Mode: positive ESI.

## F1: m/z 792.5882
(184.073 0.25) C5H15NO4P+;
(552.346 0.02) C30H51NO6P+;
(651.535 0.37);
(734.570 0.17);
(790.053 0.02);
(792.587 1.00) C46H83NO7P+ (precursor)
Lipid: PC O-38:6 (C46H82NO7P, [M+H]+). Only the total of carbons and double bonds is known. RT = 6.6 min

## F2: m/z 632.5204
(119.085 0.03) C9H11+;
(133.097 0.04);
(261.216 0.06);
(311.263 0.05);
(335.259 0.33) C21H35O3+;
(337.273 0.44) C21H37O3+;
(597.451 0.05);
(597.478 0.16);
(597.503 0.12);
(615.455 0.04);
(615.496 0.63) C39H67O5+;
(615.526 0.06);
(615.549 0.03);
(632.521 1.00) C39H70NO5+ (precursor)
Likely formula C39H66O5 ([M+NH4]+, ion C39H70NO5+). Class: Glycerolipids. RT = 6.9 min

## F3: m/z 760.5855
(86.097 0.01) C5H12N+;
(124.999 0.03) C2H6O4P+;
(184.072 0.25) C5H15NO4P+;
(184.857 0.03);
(185.064 0.03);
(185.168 0.01);
(496.338 0.03) C24H51NO7P+;
(504.344 0.01) C26H51NO6P+;
(577.517 0.01) C37H69O4+;
(758.161 0.07);
(760.582 1.00) C42H83NO8P+ (precursor)
[M+H]+ of PC 34:1, C42H82NO8P (rule-based lipid annotation). RT = 6.7 min

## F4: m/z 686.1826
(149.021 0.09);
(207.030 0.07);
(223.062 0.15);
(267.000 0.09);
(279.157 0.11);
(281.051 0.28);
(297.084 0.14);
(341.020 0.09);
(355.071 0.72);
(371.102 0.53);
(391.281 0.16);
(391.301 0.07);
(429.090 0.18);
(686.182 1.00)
Unknown. RT = 6.0 min

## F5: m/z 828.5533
(623.503 0.01);
(645.483 0.14);
(687.526 0.01);
(769.476 0.16) C43H71NaO8P+;
(770.568 0.01);
(828.551 1.00) C46H80NNaO8P+ (precursor)
Likely formula C46H80NO8P ([M+Na]+, ion C46H80NNaO8P+). RT = 6.0 min

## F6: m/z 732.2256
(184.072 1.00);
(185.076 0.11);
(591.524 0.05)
Not annotated. RT = 6.7 min

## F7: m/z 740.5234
(313.275 0.11) C19H37O3+;
(599.503 1.00) C39H67O4+;
(740.522 0.55) C41H75NO8P+ (precursor)
Composition C41H75NO8P+; not identified further. Class: Glycerophospholipids. RT = 6.4 min

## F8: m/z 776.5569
(184.074 0.02) C5H15NO4P+;
(361.272 0.01) C23H37O3+;
(387.290 0.32) C25H39O3+;
(390.278 0.16);
(510.297 0.03) C27H45NO6P+;
(635.537 0.14);
(758.545 0.02) C45H77NO6P+;
(776.561 1.00) C45H79NO7P+ (precursor)
Composition C45H79NO7P+; not identified further. RT = 6.9 min

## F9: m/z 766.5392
(184.073 0.05);
(339.289 0.13) C21H39O3+;
(625.517 1.00);
(766.539 0.49) C43H77NO8P+ (precursor)
[M+H]+ of PE 38:5, C43H76NO8P (rule-based lipid annotation). RT = 6.5 min

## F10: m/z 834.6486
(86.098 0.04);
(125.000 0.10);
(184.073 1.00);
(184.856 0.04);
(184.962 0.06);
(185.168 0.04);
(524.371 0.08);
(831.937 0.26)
Unknown. RT = 6.8 min

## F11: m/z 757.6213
(184.073 0.29) C5H15NO4P+;
(616.542 0.03) C36H75NO4P+;
(757.618 1.00) C43H86N2O6P+ (precursor)
Level 3: SM 38:2;O2 | C43H85N2O6P | [M+H]+. Sum composition; the individual chains are not resolved. RT = 6.7 min

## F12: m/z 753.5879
(570.516 0.15);
(694.511 0.26) C38H74NNaO6P+;
(753.586 1.00) C41H83N2NaO6P+ (precursor)
Lipid SM 36:1;O2 (C41H83N2O6P, [M+Na]+); chains and positions are not fixed. RT = 6.5 min

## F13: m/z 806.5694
(86.098 0.01);
(125.000 0.03) C2H6O4P+;
(184.073 0.24) C5H15NO4P+;
(184.857 0.02);
(185.066 0.01);
(185.169 0.01);
(496.341 0.02);
(550.330 0.01) C30H49NO6P+;
(803.999 0.08);
(806.568 1.00) C46H81NO8P+ (precursor)
phosphatidylcholine; PC 38:6; C46H80NO8P; [M+H]+. RT = 6.1 min

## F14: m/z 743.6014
(184.073 0.29) C5H15NO4P+;
(314.277 0.04);
(600.507 0.18);
(601.509 0.15);
(602.511 1.00)
Likely formula C42H83N2O6P ([M+H]+, ion C42H84N2O6P+). RT = 6.3 min

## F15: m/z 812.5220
(341.305 0.04) C21H41O3+;
(385.274 0.04) C25H37O3+;
(627.534 0.45) C41H71O4+;
(671.503 0.64) C45H67O4+;
(812.527 1.00) C47H75NO8P+ (precursor)
Level 3: PE 42:10 | C47H74NO8P | [M+H]+. RT = 5.9 min

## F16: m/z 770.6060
(184.073 0.15) C5H15NO4P+;
(627.533 0.02) C41H71O4+;
(628.536 0.04);
(629.540 0.26);
(770.599 1.00) C44H85NO7P+ (precursor)
ether phosphatidylcholine; PC O-36:3; C44H84NO7P; [M+H]+. Only the total of carbons and double bonds is known. RT = 6.9 min

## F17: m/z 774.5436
(292.300 0.07) C20H38N+;
(305.284 0.05) C21H37O+;
(385.273 1.00);
(390.276 0.89) C20H41NO4P+;
(464.314 0.05);
(508.282 0.19) C27H43NO6P+;
(633.524 0.65) C43H69O3+;
(756.533 0.11) C45H75NO6P+;
(772.067 0.05);
(774.543 0.89) C45H77NO7P+ (precursor)
Likely formula C45H76NO7P ([M+H]+, ion C45H77NO7P+). Class: Glycerophospholipids. RT = 6.7 min

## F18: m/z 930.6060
(653.551 1.00);
(913.583 0.16) C49H86O13P+;
(930.599 0.33) C49H89NO13P+ (precursor)
Likely formula C49H85O13P ([M+NH4]+, ion C49H89NO13P+). RT = 6.0 min

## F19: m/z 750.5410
(279.269 0.05) C19H35O+;
(361.275 0.06) C23H37O3+;
(364.262 0.52);
(387.290 1.00) C25H39O3+;
(510.298 0.10) C27H45NO6P+;
(609.524 0.52) C41H69O3+;
(732.528 0.06) C43H75NO6P+;
(750.542 0.98) C43H77NO7P+ (precursor)
Likely formula C43H76NO7P ([M+H]+, ion C43H77NO7P+). Class: Glycerophospholipids. RT = 6.7 min

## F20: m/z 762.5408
(125.000 0.07) C2H6O4P+;
(184.072 1.00) C5H15NO4P+;
(185.075 0.55);
(186.077 0.32);
(760.159 0.13)
Lipid: PC O-36:7 (C44H76NO7P, [M+H]+). RT = 6.7 min

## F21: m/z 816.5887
(184.073 0.15) C5H15NO4P+;
(631.565 0.01) C41H75O4+;
(675.534 0.19);
(758.569 0.03);
(816.586 1.00) C48H83NO7P+ (precursor)
Level 3: PC O-40:8 | C48H82NO7P | [M+H]+. RT = 6.6 min

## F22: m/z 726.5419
(337.274 0.22) C21H37O3+;
(339.290 0.25) C21H39O3+;
(363.285 0.01);
(388.260 0.15) C20H39NO4P+;
(390.276 0.13) C20H41NO4P+;
(460.285 0.02);
(462.298 0.02) C23H45NO6P+;
(585.524 0.18) C39H69O3+;
(708.533 0.02) C41H75NO6P+;
(726.541 1.00) C41H77NO7P+ (precursor)
Likely formula C41H76NO7P ([M+H]+, ion C41H77NO7P+). RT = 6.8 min

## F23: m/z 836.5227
(651.534 1.00) C43H71O4+;
(695.504 0.44) C47H67O4+
Level 3: PE 44:12 | C49H74NO8P | [M+H]+. RT = 5.8 min

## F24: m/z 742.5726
(184.073 0.20) C5H15NO4P+;
(601.518 0.27) C39H69O4+;
(742.571 1.00) C42H81NO7P+ (precursor)
Lipid PC O-34:3 (C42H80NO7P, [M+H]+); chains and positions are not fixed. RT = 6.7 min

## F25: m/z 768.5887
(184.073 0.20) C5H15NO4P+;
(627.534 0.40) C41H71O4+;
(768.583 1.00) C44H83NO7P+ (precursor)
ether phosphatidylcholine; PC O-36:4; C44H82NO7P; [M+H]+. RT = 6.7 min

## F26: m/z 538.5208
(252.268 0.06) C17H34N+;
(264.268 0.64) C18H34N+;
(282.277 0.08) C18H36NO+;
(502.492 0.06);
(520.508 1.00) C34H66NO2+;
(538.518 0.20) C34H68NO3+ (precursor)
Level 3: Cer 18:1;O2/16:0 | C34H67NO3 | [M+H]+. RT = 6.8 min

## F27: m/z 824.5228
(184.072 0.16) C5H15NO4P+;
(625.515 0.07) C41H69O4+;
(639.529 0.78);
(683.502 1.00) C46H67O4+
Tentative composition C48H75NO8P+. RT = 5.7 min

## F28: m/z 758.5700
(86.098 0.01);
(125.000 0.03) C2H6O4P+;
(184.073 0.31) C5H15NO4P+;
(184.856 0.02);
(184.962 0.02);
(185.168 0.02);
(496.340 0.02) C24H51NO7P+;
(756.151 0.06);
(758.568 1.00) C42H81NO8P+ (precursor)
PC 34:2, C42H80NO8P, [M+H]+; phosphatidylcholine by its class-specific fragments. Sum composition; the individual chains are not resolved. RT = 6.2 min

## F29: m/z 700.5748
(264.268 0.33) C18H34N+;
(502.498 0.10) C34H64NO+;
(520.509 0.38) C34H66NO2+;
(538.520 0.06) C34H68NO3+;
(682.557 1.00) C40H76NO7+;
(700.572 0.41) C40H78NO8+ (precursor)
Level 3: HexCer 18:1;O2/16:0 | C40H77NO8 | [M+H]+. Double-bond positions are not determined. RT = 6.2 min

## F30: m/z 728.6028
(264.269 0.31) C18H34N+;
(337.273 0.05) C21H37O3+;
(338.275 0.06);
(339.285 0.08);
(340.293 0.07);
(341.298 0.04);
(530.530 0.12) C36H68NO+;
(548.538 0.44) C36H70NO2+;
(566.551 0.06) C36H72NO3+;
(587.531 0.14);
(710.592 1.00) C42H80NO7+
Lipid: HexCer 18:1;O2/18:0 (C42H81NO8, [M+H]+). RT = 6.8 min

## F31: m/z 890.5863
(264.267 0.20) C18H34N+;
(530.529 0.10) C36H68NO+;
(548.539 0.88) C36H70NO2+;
(566.546 0.16);
(705.576 0.61);
(710.588 0.05);
(830.503 0.05);
(832.582 0.11) C48H83NO8P+;
(872.638 1.00)
[M+H]+ of PS 44:7, C50H84NO10P (rule-based lipid annotation). RT = 6.5 min

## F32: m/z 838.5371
(653.549 0.23) C43H73O4+;
(697.518 1.00) C47H69O4+;
(780.555 0.05);
(838.538 0.61) C49H77NO8P+ (precursor)
Lipid: PE 44:11 (C49H76NO8P, [M+H]+). RT = 6.0 min

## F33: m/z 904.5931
(341.304 0.05) C21H41O3+;
(627.533 1.00) C41H71O4+;
(887.564 0.19) C47H84O13P+;
(904.583 0.26) C47H87NO13P+ (precursor)
Likely formula C47H83O13P ([M+NH4]+, ion C47H87NO13P+). RT = 5.9 min

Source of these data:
Sample origin: Mus musculus
Study design: Tibialis anterior muscle from wild type mice and mdx/mTR mice, a model of muscular dystrophy, was profiled by metabolomics and shotgun lipidomics. The two genotype groups (6 mice each) are compared.
Run details: material: tibialis anterior skeletal muscle; health: muscular dystrophy model; genotype: mdx/mTR mutant; method: positive mode
Study: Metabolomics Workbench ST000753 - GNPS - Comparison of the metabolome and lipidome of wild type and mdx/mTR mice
